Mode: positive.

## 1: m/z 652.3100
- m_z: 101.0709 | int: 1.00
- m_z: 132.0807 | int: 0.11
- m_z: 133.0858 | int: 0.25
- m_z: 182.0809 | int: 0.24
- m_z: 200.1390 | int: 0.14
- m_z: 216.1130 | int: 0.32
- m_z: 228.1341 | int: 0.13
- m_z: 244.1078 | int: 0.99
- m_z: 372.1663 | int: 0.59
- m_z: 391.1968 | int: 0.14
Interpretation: C32H42N7O8+; most likely C32H41N7O8 as [M+H]+. No structure assigned. Class: Carboxylic acids and derivatives. (p = 1.00). RT 3.1 min.
Annotated peaks: 391.1968 = C19H27N4O5+; 244.1078 = C13H14N3O2+; 228.1341 = C10H18N3O3+; 216.1130 = C12H14N3O+; 200.1390 = C9H18N3O2+; 182.0809 = C9H12NO3+; 132.0807 = C9H10N+; 101.0709 = C4H9N2O+
Candidates for C32H41N7O8 [M+H]+, with the chance of each: CC(C)C(NC(=O)C(CCC(N)=O)NC(=O)C(Cc1c[nH]c2ccccc12)NC(=O)CN)C(=O)NC(Cc1ccc(O)cc1)C(=O)O (in silico), p=0.10; other, p=0.90

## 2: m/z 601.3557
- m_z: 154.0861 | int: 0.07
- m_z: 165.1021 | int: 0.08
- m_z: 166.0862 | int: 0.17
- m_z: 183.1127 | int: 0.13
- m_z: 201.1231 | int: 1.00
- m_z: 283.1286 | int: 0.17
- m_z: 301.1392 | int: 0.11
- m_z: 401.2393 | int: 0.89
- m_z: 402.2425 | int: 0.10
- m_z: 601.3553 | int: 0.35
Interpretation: Putatively deferrioxamine E (C27H48N6O9, [M+H]+): O=C1CCC(=O)N(O)CCCCCNC(=O)CCC(=O)N(O)CCCCCNC(=O)CCC(=O)N(O)CCCCCN1. RT 3.3 min.
Annotated peaks: 601.3553 = precursor; 401.2393 = C18H33N4O6+; 283.1286 = C13H19N2O5+; 201.1231 = C9H17N2O3+; 183.1127 = C9H15N2O2+; 166.0862 = C9H12NO2+; 165.1021 = C9H13N2O+; 154.0861 = C8H12NO2+

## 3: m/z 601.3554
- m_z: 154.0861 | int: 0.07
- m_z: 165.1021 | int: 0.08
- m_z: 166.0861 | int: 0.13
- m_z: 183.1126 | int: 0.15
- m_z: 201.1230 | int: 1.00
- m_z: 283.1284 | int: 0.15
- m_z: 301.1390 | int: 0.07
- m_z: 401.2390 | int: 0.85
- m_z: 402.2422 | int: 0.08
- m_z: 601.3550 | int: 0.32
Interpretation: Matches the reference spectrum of deferrioxamine E. Formula C27H48N6O9, ion [M+H]+, structure O=C1CCC(=O)N(O)CCCCCNC(=O)CCC(=O)N(O)CCCCCNC(=O)CCC(=O)N(O)CCCCCN1. RT 2.9 min.
Annotated peaks: 601.3550 = precursor; 401.2390 = C18H33N4O6+; 301.1390 = C13H21N2O6+; 283.1284 = C13H19N2O5+; 201.1230 = C9H17N2O3+; 183.1126 = C9H15N2O2+; 166.0861 = C9H12NO2+; 165.1021 = C9H13N2O+; 154.0861 = C8H12NO2+

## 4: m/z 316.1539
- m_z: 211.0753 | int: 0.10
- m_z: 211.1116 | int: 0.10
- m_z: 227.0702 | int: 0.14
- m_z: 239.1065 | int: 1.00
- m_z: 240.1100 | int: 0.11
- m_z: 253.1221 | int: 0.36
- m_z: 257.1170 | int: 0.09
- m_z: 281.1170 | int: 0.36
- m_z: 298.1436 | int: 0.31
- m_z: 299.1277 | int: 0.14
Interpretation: Ion formula C18H22NO4+; adduct and structure open. (p = 1.00). RT 3.3 min.
Annotated peaks: 299.1277 = C18H19O4+; 298.1436 = C18H20NO3+; 281.1170 = C18H17O3+; 257.1170 = C16H17O3+; 253.1221 = C17H17O2+; 239.1065 = C16H15O2+; 227.0702 = C14H11O3+; 211.1116 = C15H15O+; 211.0753 = C14H11O2+

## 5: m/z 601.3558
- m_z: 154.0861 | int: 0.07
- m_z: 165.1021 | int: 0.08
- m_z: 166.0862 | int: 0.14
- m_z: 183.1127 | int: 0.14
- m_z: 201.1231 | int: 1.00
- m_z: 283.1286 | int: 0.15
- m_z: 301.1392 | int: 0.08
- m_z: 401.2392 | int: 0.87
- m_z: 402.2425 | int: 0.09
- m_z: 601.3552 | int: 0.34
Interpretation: deferrioxamine E, C27H48N6O9, [M+H]+, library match (level 2). SMILES O=C1CCC(=O)N(O)CCCCCNC(=O)CCC(=O)N(O)CCCCCNC(=O)CCC(=O)N(O)CCCCCN1. RT 3.2 min.
Annotated peaks: 601.3552 = precursor; 401.2392 = C18H33N4O6+; 283.1286 = C13H19N2O5+; 201.1231 = C9H17N2O3+; 183.1127 = C9H15N2O2+; 166.0862 = C9H12NO2+; 165.1021 = C9H13N2O+; 154.0861 = C8H12NO2+

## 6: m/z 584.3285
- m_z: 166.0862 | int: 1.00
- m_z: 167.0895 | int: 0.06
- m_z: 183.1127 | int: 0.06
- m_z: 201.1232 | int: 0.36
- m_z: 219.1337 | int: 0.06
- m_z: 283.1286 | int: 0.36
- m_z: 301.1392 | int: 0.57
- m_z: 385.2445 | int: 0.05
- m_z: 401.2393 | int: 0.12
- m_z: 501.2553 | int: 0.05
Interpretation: Ion formula C27H46N5O9+; adduct and structure open. (p = 0.97). RT 3.4 min.
Annotated peaks: 501.2553 = C22H37N4O9+; 401.2393 = C18H33N4O6+; 301.1392 = C13H21N2O6+; 283.1286 = C13H19N2O5+; 219.1337 = C9H19N2O4+; 201.1232 = C9H17N2O3+; 183.1127 = C9H15N2O2+; 166.0862 = C9H12NO2+

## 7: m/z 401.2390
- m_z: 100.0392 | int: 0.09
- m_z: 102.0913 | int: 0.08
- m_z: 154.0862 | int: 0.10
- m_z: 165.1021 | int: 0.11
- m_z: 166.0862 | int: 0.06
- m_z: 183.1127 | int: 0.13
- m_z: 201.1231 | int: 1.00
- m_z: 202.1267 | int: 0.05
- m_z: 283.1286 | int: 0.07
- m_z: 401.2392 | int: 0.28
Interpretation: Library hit: Bisucaberin; C18H32N4O6; [M+H]+; O=C1CCC(=O)N(O)CCCCCNC(=O)CCC(=O)N(O)CCCCCN1. May be an in-source fragment of scan 3. RT 2.9 min.
Annotated peaks: 401.2392 = precursor; 283.1286 = C13H19N2O5+; 201.1231 = C9H17N2O3+; 183.1127 = C9H15N2O2+; 166.0862 = C9H12NO2+; 165.1021 = C9H13N2O+; 154.0862 = C8H12NO2+; 100.0392 = C4H6NO2+

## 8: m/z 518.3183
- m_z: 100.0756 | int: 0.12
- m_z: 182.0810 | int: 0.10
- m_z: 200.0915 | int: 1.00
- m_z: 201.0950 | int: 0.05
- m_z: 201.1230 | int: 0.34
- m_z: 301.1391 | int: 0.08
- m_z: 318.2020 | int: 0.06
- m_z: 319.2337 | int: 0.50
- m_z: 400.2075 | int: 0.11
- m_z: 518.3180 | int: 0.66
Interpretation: C23H44N5O8+; most likely C23H43N5O8 as [M+H]+. No structure assigned. (p = 0.99). RT 2.1 min.
Annotated peaks: 518.3180 = precursor; 400.2075 = C18H30N3O7+; 319.2337 = C14H31N4O4+; 318.2020 = C14H28N3O5+; 301.1391 = C13H21N2O6+; 201.1230 = C9H17N2O3+; 200.0915 = C9H14NO4+; 182.0810 = C9H12NO3+; 100.0756 = C5H10NO+
Candidates for C23H43N5O8 [M+H]+, with the chance of each: NCCCCCN(O)C(=O)CCC(=O)NCCCCCN(O)C(=O)CCC(=O)NCCCCC(=O)O (in silico), p=0.09; CC(C)C(NC(=O)CCC(=O)N(O)CCCCCNC(=O)CCC(=O)N(O)CCCCCN)C(=O)O (in silico), p=0.08; other, p=0.83

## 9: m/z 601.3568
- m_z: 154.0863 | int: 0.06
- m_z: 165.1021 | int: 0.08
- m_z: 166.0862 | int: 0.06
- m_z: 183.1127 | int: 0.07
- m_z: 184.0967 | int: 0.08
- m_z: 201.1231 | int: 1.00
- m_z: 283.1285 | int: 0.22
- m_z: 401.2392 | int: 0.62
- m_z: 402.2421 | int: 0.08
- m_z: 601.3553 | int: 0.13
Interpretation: Formula C27H48N6O9, ion [M+H]+. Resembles deferrioxamine E (O=C1CCC(=O)N(O)CCCCCNC(=O)CCC(=O)N(O)CCCCCNC(=O)CCC(=O)N(O)CCCCCN1) but not peak for peak; possibly an isomer. RT 2.7 min.
Annotated peaks: 601.3553 = precursor; 401.2392 = C18H33N4O6+; 283.1285 = C13H19N2O5+; 201.1231 = C9H17N2O3+; 183.1127 = C9H15N2O2+; 166.0862 = C9H12NO2+; 165.1021 = C9H13N2O+; 154.0863 = C8H12NO2+

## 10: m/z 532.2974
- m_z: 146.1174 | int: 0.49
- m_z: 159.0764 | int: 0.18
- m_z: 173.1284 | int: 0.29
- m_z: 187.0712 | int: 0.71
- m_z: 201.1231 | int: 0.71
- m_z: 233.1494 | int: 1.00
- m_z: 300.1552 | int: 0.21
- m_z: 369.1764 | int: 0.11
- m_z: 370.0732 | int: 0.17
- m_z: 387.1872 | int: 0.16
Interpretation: C23H42N5O9+; most likely C23H41N5O9 as [M+H]+. No structure assigned. (p = 0.99). RT 3.3 min.
Annotated peaks: 387.1872 = C16H27N4O7+; 369.1764 = C16H25N4O6+; 300.1552 = C13H22N3O5+; 233.1494 = C10H21N2O4+; 201.1231 = C9H17N2O3+; 187.0712 = C7H11N2O4+; 173.1284 = C8H17N2O2+; 159.0764 = C6H11N2O3+; 146.1174 = C7H16NO2+

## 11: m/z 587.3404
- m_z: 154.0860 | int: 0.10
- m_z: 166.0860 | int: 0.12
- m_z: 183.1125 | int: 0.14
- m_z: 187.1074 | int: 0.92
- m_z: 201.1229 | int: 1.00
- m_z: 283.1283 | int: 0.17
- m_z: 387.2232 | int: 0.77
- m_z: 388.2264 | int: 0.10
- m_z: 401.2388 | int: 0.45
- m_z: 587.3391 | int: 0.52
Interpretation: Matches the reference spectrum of desmethylenylnocardamine. Formula C26H46N6O9, ion [M+H]+, structure C1CCCN(O)C(=O)CCC(=O)NCCCCCN(O)C(=O)CCC(=O)NCCCCN(O)C(=O)CCC(=O)NC1. RT 2.7 min.
Annotated peaks: 587.3391 = precursor; 401.2388 = C18H33N4O6+; 387.2232 = C17H31N4O6+; 283.1283 = C13H19N2O5+; 201.1229 = C9H17N2O3+; 187.1074 = C8H15N2O3+; 183.1125 = C9H15N2O2+; 166.0860 = C9H12NO2+; 154.0860 = C8H12NO2+

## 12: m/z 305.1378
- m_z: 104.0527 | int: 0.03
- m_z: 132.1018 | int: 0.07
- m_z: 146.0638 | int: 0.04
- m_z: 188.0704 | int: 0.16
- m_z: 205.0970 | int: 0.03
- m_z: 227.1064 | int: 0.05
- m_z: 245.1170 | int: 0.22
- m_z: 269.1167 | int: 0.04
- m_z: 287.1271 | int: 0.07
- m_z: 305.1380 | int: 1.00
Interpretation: Ion formula C17H21O5+; adduct and structure open. (p = 0.92). RT 3.0 min.
Annotated peaks: 305.1380 = precursor; 287.1271 = C17H19O4+; 269.1167 = C17H17O3+; 245.1170 = C15H17O3+; 227.1064 = C15H15O2+

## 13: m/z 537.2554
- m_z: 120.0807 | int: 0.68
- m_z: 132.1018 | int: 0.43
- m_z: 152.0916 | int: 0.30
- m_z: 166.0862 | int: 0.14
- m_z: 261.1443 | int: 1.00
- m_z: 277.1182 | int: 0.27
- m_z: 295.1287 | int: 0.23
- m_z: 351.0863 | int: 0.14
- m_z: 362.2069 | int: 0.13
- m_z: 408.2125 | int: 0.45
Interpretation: C25H37N4O9+; most likely C25H36N4O9 as [M+H]+. No structure assigned. (p = 0.97). RT 3.2 min.
Annotated peaks: 408.2125 = C20H30N3O6+; 362.2069 = C19H28N3O4+; 295.1287 = C14H19N2O5+; 277.1182 = C14H17N2O4+; 261.1443 = C11H21N2O5+; 166.0862 = C9H12NO2+; 152.0916 = C5H14NO4+; 132.1018 = C6H14NO2+; 120.0807 = C8H10N+

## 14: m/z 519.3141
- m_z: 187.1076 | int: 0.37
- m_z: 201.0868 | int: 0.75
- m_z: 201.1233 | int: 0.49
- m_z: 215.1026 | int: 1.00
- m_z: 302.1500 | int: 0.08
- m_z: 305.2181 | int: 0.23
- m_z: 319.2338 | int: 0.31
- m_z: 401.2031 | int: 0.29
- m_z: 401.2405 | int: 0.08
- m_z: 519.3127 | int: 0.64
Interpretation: C22H43N6O8+; most likely C22H42N6O8 as [M+H]+. No structure assigned. (p = 0.95). RT 2.4 min.
Annotated peaks: 519.3127 = precursor; 401.2031 = C17H29N4O7+; 319.2338 = C14H31N4O4+; 305.2181 = C13H29N4O4+; 215.1026 = C9H15N2O4+; 201.1233 = C9H17N2O3+; 201.0868 = C8H13N2O4+; 187.1076 = C8H15N2O3+

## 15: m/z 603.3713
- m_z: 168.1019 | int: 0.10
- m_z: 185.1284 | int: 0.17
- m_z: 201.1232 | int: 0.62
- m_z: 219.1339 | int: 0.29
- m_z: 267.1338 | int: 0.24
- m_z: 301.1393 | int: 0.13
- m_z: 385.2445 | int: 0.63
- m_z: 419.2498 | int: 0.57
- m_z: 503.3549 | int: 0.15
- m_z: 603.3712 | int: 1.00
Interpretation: C27H51N6O9+; most likely C27H50N6O9 as [M+H]+. No structure assigned. (p = 0.98). RT 2.3 min.
Annotated peaks: 603.3712 = precursor; 503.3549 = C23H47N6O6+; 419.2498 = C18H35N4O7+; 267.1338 = C13H19N2O4+; 219.1339 = C9H19N2O4+; 201.1232 = C9H17N2O3+; 185.1284 = C9H17N2O2+; 168.1019 = C9H14NO2+
Candidates for C27H50N6O9 [M+H]+, with the chance of each: NCCCCCNC(=O)CCC(=O)N(O)CCCCCNC(=O)CCC(=O)N(O)CCCCCNC(=O)CCC(=O)O (in silico), p=0.12; other, p=0.88

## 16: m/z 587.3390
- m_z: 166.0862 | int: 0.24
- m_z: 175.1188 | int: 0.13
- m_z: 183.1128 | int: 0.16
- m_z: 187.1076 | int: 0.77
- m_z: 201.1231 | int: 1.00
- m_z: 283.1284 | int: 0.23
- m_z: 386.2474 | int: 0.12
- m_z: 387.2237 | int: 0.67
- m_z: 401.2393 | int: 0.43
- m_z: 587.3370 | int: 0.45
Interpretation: Level 3: C26H46N6O9 | [M+H]+ | desmethylenylnocardamine or isomer | O=C1CCC(=O)N(O)CCCCCNC(=O)CCC(=O)N(O)CCCCNC(=O)CCC(=O)N(O)CCCCCN1. RT 3.2 min.
Annotated peaks: 587.3370 = precursor; 401.2393 = C18H33N4O6+; 387.2237 = C17H31N4O6+; 283.1284 = C13H19N2O5+; 201.1231 = C9H17N2O3+; 187.1076 = C8H15N2O3+; 183.1128 = C9H15N2O2+; 166.0862 = C9H12NO2+

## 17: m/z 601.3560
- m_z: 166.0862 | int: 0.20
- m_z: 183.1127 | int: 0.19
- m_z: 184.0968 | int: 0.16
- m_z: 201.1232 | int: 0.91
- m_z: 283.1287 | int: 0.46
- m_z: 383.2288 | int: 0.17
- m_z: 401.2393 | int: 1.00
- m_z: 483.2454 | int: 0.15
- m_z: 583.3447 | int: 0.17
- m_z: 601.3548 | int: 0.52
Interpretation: Ion formula C27H49N6O9+; adduct and structure open. (p = 1.00). RT 2.5 min.
Annotated peaks: 601.3548 = precursor; 583.3447 = C27H47N6O8+; 483.2454 = C22H35N4O8+; 401.2393 = C18H33N4O6+; 201.1232 = C9H17N2O3+; 184.0968 = C9H14NO3+; 183.1127 = C9H15N2O2+; 166.0862 = C9H12NO2+

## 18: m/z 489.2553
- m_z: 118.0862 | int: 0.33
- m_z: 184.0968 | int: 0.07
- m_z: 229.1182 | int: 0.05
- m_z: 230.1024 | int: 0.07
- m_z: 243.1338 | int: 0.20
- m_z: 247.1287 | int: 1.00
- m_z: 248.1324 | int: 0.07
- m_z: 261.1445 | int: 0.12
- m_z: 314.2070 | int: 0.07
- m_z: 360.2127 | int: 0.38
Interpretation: C21H37N4O9+; most likely C21H36N4O9 as [M+H]+. No structure assigned. Class: Carboxylic acids and derivatives. (p = 0.97). RT 2.4 min.
Annotated peaks: 360.2127 = C16H30N3O6+; 314.2070 = C15H28N3O4+; 261.1445 = C11H21N2O5+; 247.1287 = C10H19N2O5+; 243.1338 = C11H19N2O4+; 230.1024 = C10H16NO5+; 229.1182 = C10H17N2O4+; 184.0968 = C9H14NO3+; 118.0862 = C5H12NO2+

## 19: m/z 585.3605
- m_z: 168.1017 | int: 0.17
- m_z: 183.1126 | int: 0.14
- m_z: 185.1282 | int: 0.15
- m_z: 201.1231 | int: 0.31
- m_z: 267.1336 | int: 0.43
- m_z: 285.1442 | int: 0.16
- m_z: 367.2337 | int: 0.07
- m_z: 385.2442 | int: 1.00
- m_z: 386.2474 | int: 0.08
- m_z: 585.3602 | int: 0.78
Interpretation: Putatively dehydroxynocardamine (C27H48N6O8, [M+H]+): O=C1CCC(=O)NCCCCCN(O)C(=O)CCC(=O)NCCCCCN(O)C(=O)CCC(=O)NCCCCCN1. RT 2.8 min.
Annotated peaks: 585.3602 = precursor; 385.2442 = C18H33N4O5+; 285.1442 = C13H21N2O5+; 267.1336 = C13H19N2O4+; 201.1231 = C9H17N2O3+; 185.1282 = C9H17N2O2+; 183.1126 = C9H15N2O2+; 168.1017 = C9H14NO2+

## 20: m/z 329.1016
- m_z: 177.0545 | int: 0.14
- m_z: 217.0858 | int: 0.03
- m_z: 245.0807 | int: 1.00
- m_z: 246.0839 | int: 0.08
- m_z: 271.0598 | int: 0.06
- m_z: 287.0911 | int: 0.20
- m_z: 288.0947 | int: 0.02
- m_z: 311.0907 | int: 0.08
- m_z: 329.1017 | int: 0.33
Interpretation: C18H17O6+; most likely C18H16O6 as [M+H]+. No structure assigned. (p = 0.88). RT 3.3 min.
Annotated peaks: 329.1017 = precursor; 311.0907 = C18H15O5+; 287.0911 = C16H15O5+; 271.0598 = C15H11O5+; 245.0807 = C14H13O4+; 177.0545 = C10H9O3+

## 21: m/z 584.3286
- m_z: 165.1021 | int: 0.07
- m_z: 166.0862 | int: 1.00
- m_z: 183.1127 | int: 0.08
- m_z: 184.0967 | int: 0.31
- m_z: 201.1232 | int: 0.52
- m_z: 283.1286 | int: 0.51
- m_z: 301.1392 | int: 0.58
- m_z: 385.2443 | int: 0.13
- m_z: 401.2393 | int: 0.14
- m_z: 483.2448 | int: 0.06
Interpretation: Ion formula C27H46N5O9+; adduct and structure open. (p = 0.97). RT 3.2 min.
Annotated peaks: 483.2448 = C22H35N4O8+; 401.2393 = C18H33N4O6+; 301.1392 = C13H21N2O6+; 283.1286 = C13H19N2O5+; 201.1232 = C9H17N2O3+; 184.0967 = C9H14NO3+; 183.1127 = C9H15N2O2+; 166.0862 = C9H12NO2+; 165.1021 = C9H13N2O+

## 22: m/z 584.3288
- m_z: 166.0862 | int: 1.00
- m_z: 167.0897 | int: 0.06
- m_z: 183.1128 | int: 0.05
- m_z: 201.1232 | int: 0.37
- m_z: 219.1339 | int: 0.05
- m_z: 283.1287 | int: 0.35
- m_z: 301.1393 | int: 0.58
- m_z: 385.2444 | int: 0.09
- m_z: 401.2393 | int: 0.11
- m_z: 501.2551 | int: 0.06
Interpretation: Ion formula C27H46N5O9+; adduct and structure open. (p = 0.97). RT 3.3 min.
Annotated peaks: 501.2551 = C22H37N4O9+; 401.2393 = C18H33N4O6+; 301.1393 = C13H21N2O6+; 283.1287 = C13H19N2O5+; 219.1339 = C9H19N2O4+; 201.1232 = C9H17N2O3+; 183.1128 = C9H15N2O2+; 166.0862 = C9H12NO2+

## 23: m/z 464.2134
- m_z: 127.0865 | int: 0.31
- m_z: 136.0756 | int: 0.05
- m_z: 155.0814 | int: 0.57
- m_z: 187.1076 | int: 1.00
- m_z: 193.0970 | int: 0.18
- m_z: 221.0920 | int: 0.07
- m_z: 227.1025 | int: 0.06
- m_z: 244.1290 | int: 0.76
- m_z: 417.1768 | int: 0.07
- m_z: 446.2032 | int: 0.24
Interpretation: C21H30N5O7+; most likely C21H29N5O7 as [M+H]+. No structure assigned. (p = 0.99). RT 1.6 min.
Annotated peaks: 446.2032 = C21H28N5O6+; 417.1768 = C20H25N4O6+; 244.1290 = C10H18N3O4+; 227.1025 = C10H15N2O4+; 221.0920 = C11H13N2O3+; 193.0970 = C10H13N2O2+; 187.1076 = C8H15N2O3+; 155.0814 = C7H11N2O2+; 136.0756 = C8H10NO+; 127.0865 = C6H11N2O+

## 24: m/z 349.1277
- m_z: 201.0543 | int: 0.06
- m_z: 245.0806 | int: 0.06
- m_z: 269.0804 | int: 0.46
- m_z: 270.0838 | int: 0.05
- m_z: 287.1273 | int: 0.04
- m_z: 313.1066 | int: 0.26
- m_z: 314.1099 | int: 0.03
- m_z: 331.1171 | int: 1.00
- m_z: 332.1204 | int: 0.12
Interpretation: C18H21O7+; most likely C18H20O7 as [M+H]+. No structure assigned. (p = 0.96). RT 3.1 min.
Annotated peaks: 331.1171 = C18H19O6+; 313.1066 = C18H17O5+; 269.0804 = C16H13O4+; 245.0806 = C14H13O4+; 201.0543 = C12H9O3+
Candidates for C18H20O7 [M+H]+, with the chance of each: 15-O-desmethyl-(5Z)-7-oxozeaenol, CC1CC=CC(=O)C(O)C(O)CC=Cc2cc(O)cc(O)c2C(=O)O1, p=0.14; other, p=0.86

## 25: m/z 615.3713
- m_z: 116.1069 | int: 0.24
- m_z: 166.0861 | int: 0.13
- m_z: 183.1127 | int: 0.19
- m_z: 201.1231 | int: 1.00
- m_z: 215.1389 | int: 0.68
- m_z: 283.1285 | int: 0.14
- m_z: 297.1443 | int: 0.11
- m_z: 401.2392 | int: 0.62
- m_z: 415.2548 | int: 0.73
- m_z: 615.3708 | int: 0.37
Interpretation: C28H50N6O9, [M+H]+: Desferrioxamine X3 or an isomer (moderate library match). C1CC(=O)N(O)CCCCCNC(=O)CCC(=O)N(O)CCCCCNC(=O)CCC(=O)N(O)CCCCCCNC1=O. RT 3.2 min.
Annotated peaks: 615.3708 = precursor; 415.2548 = C19H35N4O6+; 401.2392 = C18H33N4O6+; 283.1285 = C13H19N2O5+; 215.1389 = C10H19N2O3+; 201.1231 = C9H17N2O3+; 183.1127 = C9H15N2O2+; 166.0861 = C9H12NO2+; 116.1069 = C6H14NO+

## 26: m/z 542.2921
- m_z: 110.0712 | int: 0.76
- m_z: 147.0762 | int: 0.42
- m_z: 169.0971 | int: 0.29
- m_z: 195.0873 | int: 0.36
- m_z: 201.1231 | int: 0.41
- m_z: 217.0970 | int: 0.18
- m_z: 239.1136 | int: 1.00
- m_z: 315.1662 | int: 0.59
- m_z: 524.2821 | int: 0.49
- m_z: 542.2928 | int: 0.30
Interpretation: C23H40N7O8+; most likely C23H39N7O8 as [M+H]+. No structure assigned. (p = 0.96). RT 1.8 min.
Annotated peaks: 542.2928 = precursor; 524.2821 = C23H38N7O7+; 315.1662 = C13H23N4O5+; 239.1136 = C10H15N4O3+; 217.0970 = C12H13N2O2+; 201.1231 = C9H17N2O3+; 195.0873 = C8H11N4O2+; 169.0971 = C8H13N2O2+; 147.0762 = C5H11N2O3+; 110.0712 = C5H8N3+

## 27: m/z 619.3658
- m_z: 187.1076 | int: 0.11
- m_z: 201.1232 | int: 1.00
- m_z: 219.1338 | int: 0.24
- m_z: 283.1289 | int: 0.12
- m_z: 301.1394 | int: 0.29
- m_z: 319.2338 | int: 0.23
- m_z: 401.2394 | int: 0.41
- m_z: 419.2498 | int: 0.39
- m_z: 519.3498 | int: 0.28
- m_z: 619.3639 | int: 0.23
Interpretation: C27H51N6O10+; most likely C27H50N6O10 as [M+H]+. No structure assigned. (p = 0.92). RT 2.5 min.
Annotated peaks: 619.3639 = precursor; 519.3498 = C23H47N6O7+; 419.2498 = C18H35N4O7+; 319.2338 = C14H31N4O4+; 219.1338 = C9H19N2O4+; 201.1232 = C9H17N2O3+; 187.1076 = C8H15N2O3+
Candidates for C27H50N6O10 [M+H]+, with the chance of each: Desferrioxamine G1, NCCCCCN(O)C(=O)CCC(O)=NCCCCCN(O)C(=O)CCC(O)=NCCCCCN(O)C(=O)CCC(=O)O, p=0.30; other, p=0.70

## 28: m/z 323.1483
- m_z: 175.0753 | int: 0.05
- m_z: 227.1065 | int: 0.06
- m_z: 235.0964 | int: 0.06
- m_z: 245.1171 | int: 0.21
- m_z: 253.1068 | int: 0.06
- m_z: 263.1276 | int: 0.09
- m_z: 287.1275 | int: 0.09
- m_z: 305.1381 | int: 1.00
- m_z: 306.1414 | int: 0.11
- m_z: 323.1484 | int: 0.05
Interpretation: Level 3: related to the [M+H]+ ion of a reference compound, CC1(O)CC(=O)OC2Cc3c(O)cc(O)cc3OC21, with +C4H8 (+56.0626 Da). Ion C17H23O6+, neutral C17H22O6. The scaffold is a hypothesis. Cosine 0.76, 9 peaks. RT 3.1 min.
Annotated peaks: 323.1484 = precursor; 305.1381 = C17H21O5+; 287.1275 = C17H19O4+; 263.1276 = C15H19O4+; 245.1171 = C15H17O3+; 175.0753 = C11H11O2+

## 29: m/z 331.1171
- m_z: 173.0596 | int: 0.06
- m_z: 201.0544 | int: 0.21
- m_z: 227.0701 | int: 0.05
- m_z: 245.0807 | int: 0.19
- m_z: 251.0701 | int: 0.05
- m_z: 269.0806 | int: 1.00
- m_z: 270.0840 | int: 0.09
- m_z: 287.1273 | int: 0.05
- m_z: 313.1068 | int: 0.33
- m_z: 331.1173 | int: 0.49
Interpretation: Ion formula C18H19O6+; adduct and structure open. (p = 1.00). RT 3.1 min.
Annotated peaks: 331.1173 = precursor; 313.1068 = C18H17O5+; 287.1273 = C17H19O4+; 269.0806 = C16H13O4+; 251.0701 = C16H11O3+; 245.0807 = C14H13O4+; 227.0701 = C14H11O3+; 201.0544 = C12H9O3+; 173.0596 = C11H9O2+

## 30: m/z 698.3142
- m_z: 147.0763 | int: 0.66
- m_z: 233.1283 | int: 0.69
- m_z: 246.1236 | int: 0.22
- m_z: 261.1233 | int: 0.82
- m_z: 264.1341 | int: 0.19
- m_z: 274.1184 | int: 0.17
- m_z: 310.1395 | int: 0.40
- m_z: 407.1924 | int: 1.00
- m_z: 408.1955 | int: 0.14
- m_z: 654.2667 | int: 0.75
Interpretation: C33H44N7O10+; most likely C33H43N7O10 as [M+H]+. No structure assigned. (p = 1.00). RT 2.0 min.
Annotated peaks: 654.2667 = C31H38N6O10+•; 274.1184 = C14H16N3O3+; 264.1341 = C13H18N3O3+; 261.1233 = C14H17N2O3+; 246.1236 = C13H16N3O2+; 233.1283 = C13H17N2O2+; 147.0763 = C5H11N2O3+
Candidates for C33H43N7O10 [M+H]+, with the chance of each: NC(=O)CCC(N)C(=O)NC(Cc1ccc(O)cc1)C(=O)N1CCCC1C(=O)NC(Cc1ccc(O)cc1)C(=O)NC(CCC(N)=O)C(=O)O (in silico), p=0.10; other, p=0.90

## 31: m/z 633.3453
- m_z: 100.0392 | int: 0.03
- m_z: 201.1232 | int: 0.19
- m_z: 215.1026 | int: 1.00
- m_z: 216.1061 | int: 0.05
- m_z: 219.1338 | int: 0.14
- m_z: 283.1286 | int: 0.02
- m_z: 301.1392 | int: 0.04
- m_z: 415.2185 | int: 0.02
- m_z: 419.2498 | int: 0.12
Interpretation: C27H49N6O11+; most likely C27H48N6O11 as [M+H]+. No structure assigned. Class: Fatty Acyls. (p = 0.97). RT 3.4 min.
Annotated peaks: 419.2498 = C18H35N4O7+; 219.1338 = C9H19N2O4+; 215.1026 = C9H15N2O4+; 201.1232 = C9H17N2O3+
Candidates for C27H48N6O11 [M+H]+, with the chance of each: O=C(O)CCC(=O)NCCCCCN(O)C(=O)CCC(=O)NCCCCCN(O)C(=O)CCC(=O)NCCCCC[N+](=O)[O-] (in silico), p=0.14; CC(=O)N(O)CCCNC(=O)CCC(=O)N(O)CCCCCNC(=O)CCC(=O)N(O)CCCCCNC(=O)CCC(=O)O (in silico), p=0.03; other, p=0.83

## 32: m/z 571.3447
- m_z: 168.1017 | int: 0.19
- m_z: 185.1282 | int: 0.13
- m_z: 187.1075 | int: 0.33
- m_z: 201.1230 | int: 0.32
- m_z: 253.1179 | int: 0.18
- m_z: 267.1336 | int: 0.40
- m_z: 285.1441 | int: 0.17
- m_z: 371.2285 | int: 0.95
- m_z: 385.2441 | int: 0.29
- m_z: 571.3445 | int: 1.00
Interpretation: C26H47N6O8+; most likely C26H46N6O8 as [M+H]+. No structure assigned. Class: Macrolactams. (p = 0.99). RT 2.5 min.
Annotated peaks: 571.3445 = precursor; 385.2441 = C18H33N4O5+; 371.2285 = C17H31N4O5+; 285.1441 = C13H21N2O5+; 267.1336 = C13H19N2O4+; 253.1179 = C12H17N2O4+; 201.1230 = C9H17N2O3+; 187.1075 = C8H15N2O3+; 185.1282 = C9H17N2O2+; 168.1017 = C9H14NO2+

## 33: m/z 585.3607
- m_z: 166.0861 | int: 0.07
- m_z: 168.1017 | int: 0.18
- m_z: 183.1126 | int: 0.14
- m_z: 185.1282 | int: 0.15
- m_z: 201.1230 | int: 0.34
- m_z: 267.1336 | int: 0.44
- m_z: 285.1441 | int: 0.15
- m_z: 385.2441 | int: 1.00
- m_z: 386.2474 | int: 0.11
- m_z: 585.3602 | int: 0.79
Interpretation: Neutral formula C27H48N6O8 ([M+H]+); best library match dehydroxynocardamine, SMILES N1(O)CCCCCNC(=O)CCC(=O)NCCCCCNC(=O)CCC(=O)N(O)CCCCCNC(=O)CCC1=O. RT 2.9 min.
Annotated peaks: 585.3602 = precursor; 385.2441 = C18H33N4O5+; 285.1441 = C13H21N2O5+; 267.1336 = C13H19N2O4+; 201.1230 = C9H17N2O3+; 185.1282 = C9H17N2O2+; 183.1126 = C9H15N2O2+; 168.1017 = C9H14NO2+; 166.0861 = C9H12NO2+

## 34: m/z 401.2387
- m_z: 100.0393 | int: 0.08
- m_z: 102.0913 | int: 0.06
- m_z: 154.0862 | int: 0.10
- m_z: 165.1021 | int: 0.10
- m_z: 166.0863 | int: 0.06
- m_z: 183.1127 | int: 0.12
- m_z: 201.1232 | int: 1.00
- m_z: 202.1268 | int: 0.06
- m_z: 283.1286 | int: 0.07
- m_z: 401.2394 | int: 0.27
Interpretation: [M+H]+ of C18H32N4O6. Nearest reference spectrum Bisucaberin, O=C1CCC(=O)N(O)CCCCCNC(=O)CCC(=O)N(O)CCCCCN1; the fit is partial, so an isomer is as likely. RT 3.0 min.
Annotated peaks: 401.2394 = precursor; 283.1286 = C13H19N2O5+; 201.1232 = C9H17N2O3+; 183.1127 = C9H15N2O2+; 166.0863 = C9H12NO2+; 165.1021 = C9H13N2O+; 154.0862 = C8H12NO2+; 100.0393 = C4H6NO2+

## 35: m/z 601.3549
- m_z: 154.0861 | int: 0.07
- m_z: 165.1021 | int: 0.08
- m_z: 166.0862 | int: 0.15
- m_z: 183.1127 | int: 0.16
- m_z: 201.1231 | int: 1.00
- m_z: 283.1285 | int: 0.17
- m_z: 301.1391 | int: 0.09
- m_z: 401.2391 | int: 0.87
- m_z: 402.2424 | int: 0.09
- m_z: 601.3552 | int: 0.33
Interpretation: Neutral formula C27H48N6O9 ([M+H]+); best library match deferrioxamine E, SMILES O=C1CCC(=O)N(O)CCCCCNC(=O)CCC(=O)N(O)CCCCCNC(=O)CCC(=O)N(O)CCCCCN1. Regioisomers cannot be ruled out by MS2. RT 3.1 min.
Annotated peaks: 601.3552 = precursor; 401.2391 = C18H33N4O6+; 301.1391 = C13H21N2O6+; 283.1285 = C13H19N2O5+; 201.1231 = C9H17N2O3+; 183.1127 = C9H15N2O2+; 166.0862 = C9H12NO2+; 165.1021 = C9H13N2O+; 154.0861 = C8H12NO2+

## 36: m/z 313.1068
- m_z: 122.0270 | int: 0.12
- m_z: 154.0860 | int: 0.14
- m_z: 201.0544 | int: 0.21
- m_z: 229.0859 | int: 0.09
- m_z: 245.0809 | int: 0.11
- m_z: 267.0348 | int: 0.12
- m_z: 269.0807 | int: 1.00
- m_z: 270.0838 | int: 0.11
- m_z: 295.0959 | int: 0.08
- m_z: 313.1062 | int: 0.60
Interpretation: Ion formula C18H17O5+; adduct and structure open. (p = 0.97). RT 3.1 min.
Annotated peaks: 313.1062 = precursor; 295.0959 = C18H15O4+; 269.0807 = C16H13O4+; 245.0809 = C14H13O4+; 229.0859 = C14H13O3+; 201.0544 = C12H9O3+

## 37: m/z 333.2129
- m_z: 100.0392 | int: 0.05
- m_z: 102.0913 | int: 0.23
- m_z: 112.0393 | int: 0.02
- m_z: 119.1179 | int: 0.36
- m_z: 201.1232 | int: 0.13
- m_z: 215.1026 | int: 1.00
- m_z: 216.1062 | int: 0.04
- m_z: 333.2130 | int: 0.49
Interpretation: C14H29N4O5+; most likely C14H28N4O5 as [M+H]+. No structure assigned. (p = 0.96). RT 1.6 min.
Annotated peaks: 333.2130 = precursor; 215.1026 = C9H15N2O4+; 201.1232 = C9H17N2O3+; 119.1179 = C5H15N2O+; 102.0913 = C5H12NO+; 100.0392 = C4H6NO2+
Candidates for C14H28N4O5 [M+H]+, with the chance of each: NCCCCCN(O)C(=O)CCC(=O)NCCCCC[N+](=O)[O-] (in silico), p=0.18; other, p=0.82

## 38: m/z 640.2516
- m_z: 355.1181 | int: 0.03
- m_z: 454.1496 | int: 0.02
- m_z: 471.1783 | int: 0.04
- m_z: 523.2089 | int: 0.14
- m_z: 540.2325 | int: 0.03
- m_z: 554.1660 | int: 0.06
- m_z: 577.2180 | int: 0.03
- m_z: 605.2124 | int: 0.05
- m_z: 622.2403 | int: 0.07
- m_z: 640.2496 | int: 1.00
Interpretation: Formula C30H34FN7O8 ([M+H]+), rings plus double bonds: 17. No structure assigned. RT 2.7 min.
Annotated peaks: 640.2496 = precursor; 622.2403 = C30H33FN7O7+; 605.2124 = C30H30FN6O7+; 577.2180 = C29H30FN6O6+; 554.1660 = C26H25FN5O8+

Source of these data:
Source: Streptomyces sp.
MS platform: Q Exactive
Sample: material: culture extract; medium: ISP-2 agar; extract: methanol; method: C18 reversed phase, positive mode DDA, Q Exactive; time: 14 days
Data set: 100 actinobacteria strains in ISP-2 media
